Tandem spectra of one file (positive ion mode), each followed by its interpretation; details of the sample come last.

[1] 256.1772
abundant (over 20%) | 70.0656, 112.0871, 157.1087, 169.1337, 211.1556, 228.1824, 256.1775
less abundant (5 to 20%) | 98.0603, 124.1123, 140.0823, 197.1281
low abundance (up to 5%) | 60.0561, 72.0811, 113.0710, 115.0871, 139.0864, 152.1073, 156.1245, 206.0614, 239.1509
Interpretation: Tentative composition C11H22N5O2+. Class: Carboxylic acids and derivatives. RT 0.7 min.
Peak formulas, by exact mass: m/z 70.0656 C4H8N+ (C7H14N4O2 lost); m/z 98.0603 C5H8NO+ (C6H14N4O lost); m/z 112.0871 C5H10N3+ (C6H12N2O2 lost); m/z 113.0710 C5H9N2O+ (C6H13N3O lost); m/z 115.0871 C5H11N2O+ (C6H11N3O lost); m/z 124.1123 C8H14N+ (C3H8N4O2 lost); m/z 139.0864 C7H11N2O+ (C4H11N3O lost); m/z 140.0823 C6H10N3O+ (C5H12N2O lost); m/z 157.1087 C6H13N4O+ (C5H9NO lost); m/z 169.1337 C9H17N2O+ (C2H5N3O lost); m/z 197.1281 C10H17N2O2+ (CH5N3 lost); m/z 211.1556 C10H19N4O+ (CH3NO lost); m/z 228.1824 C10H22N5O+ (CO lost); m/z 256.1775 precursor

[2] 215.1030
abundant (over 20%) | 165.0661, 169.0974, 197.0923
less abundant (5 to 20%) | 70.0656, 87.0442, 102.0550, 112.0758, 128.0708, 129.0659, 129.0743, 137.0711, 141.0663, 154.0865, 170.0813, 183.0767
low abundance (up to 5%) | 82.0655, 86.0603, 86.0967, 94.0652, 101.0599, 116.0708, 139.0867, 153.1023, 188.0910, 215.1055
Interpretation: Ion formula C9H15N2O4+; adduct and structure open. RT 0.7 min.
Peak formulas, by exact mass: m/z 70.0656 C4H8N+ (C5H7NO4 lost); m/z 87.0442 C4H7O2+ (C5H8N2O2 lost); m/z 101.0599 C5H9O2+ (C4H6N2O2 lost); m/z 102.0550 C4H8NO2+ (C5H7NO2 lost); m/z 112.0758 C6H10NO+ (C3H5NO3 lost); m/z 128.0708 C6H10NO2+ (C3H5NO2 lost); m/z 129.0659 C5H9N2O2+ (C4H6O2 lost); m/z 137.0711 C7H9N2O+ (C2H6O3 lost); m/z 141.0663 C6H9N2O2+ (C3H6O2 lost); m/z 154.0865 C8H12NO2+ (CH3NO2 lost); m/z 165.0661 C8H9N2O2+ (CH6O2 lost); m/z 169.0974 C8H13N2O2+ (CH2O2 lost); m/z 170.0813 C8H12NO3+ (CH3NO lost); m/z 183.0767 C8H11N2O3+ (CH4O lost); m/z 188.0910 C8H14NO4+ (HCN lost); m/z 197.0923 C9H13N2O3+ (H2O lost)

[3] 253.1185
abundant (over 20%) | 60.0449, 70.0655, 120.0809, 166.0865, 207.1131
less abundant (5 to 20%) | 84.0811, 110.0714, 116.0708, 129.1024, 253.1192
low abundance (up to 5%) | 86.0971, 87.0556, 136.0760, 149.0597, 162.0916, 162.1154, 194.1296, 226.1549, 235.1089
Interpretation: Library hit: Ser-phe; C12H16N2O4; [M+H]+; N(C(=O)C(N)CO)C(Cc1ccccc1)C(=O)O. RT 0.8 min.
Peak formulas, by exact mass: m/z 60.0449 C2H6NO+ (C10H11NO3 lost); m/z 70.0655 C4H8N+ (C8H9NO4 lost); m/z 84.0811 C5H10N+ (C7H7NO4 lost); m/z 86.0971 C5H12N+ (C7H5NO4 lost); m/z 87.0556 C3H7N2O+ (C9H10O3 lost); m/z 120.0809 C8H10N+ phenylalanine immonium; m/z 129.1024 C6H13N2O+ (C6H4O3 lost); m/z 136.0760 C8H10NO+ (C4H7NO3 lost); m/z 149.0597 C9H9O2+ (piece *C(Cc1ccccc1)C(=O)O); m/z 162.0916 C10H12NO+ (C2H5NO3 lost); m/z 166.0865 C9H12NO2+ (piece *NC(Cc1ccccc1)C(=O)O); m/z 207.1131 C11H15N2O2+ (CH2O2 lost); m/z 235.1089 C12H15N2O3+ (H2O lost); m/z 253.1192 precursor

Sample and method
Study organism: Bacteria
MS platform: Q Exactive
Study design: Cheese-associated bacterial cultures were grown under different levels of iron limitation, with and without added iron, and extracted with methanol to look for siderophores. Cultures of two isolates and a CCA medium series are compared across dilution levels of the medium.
Treatment: iron added
Strain: JB182
Dataset: Cheese culture extracts 20190516
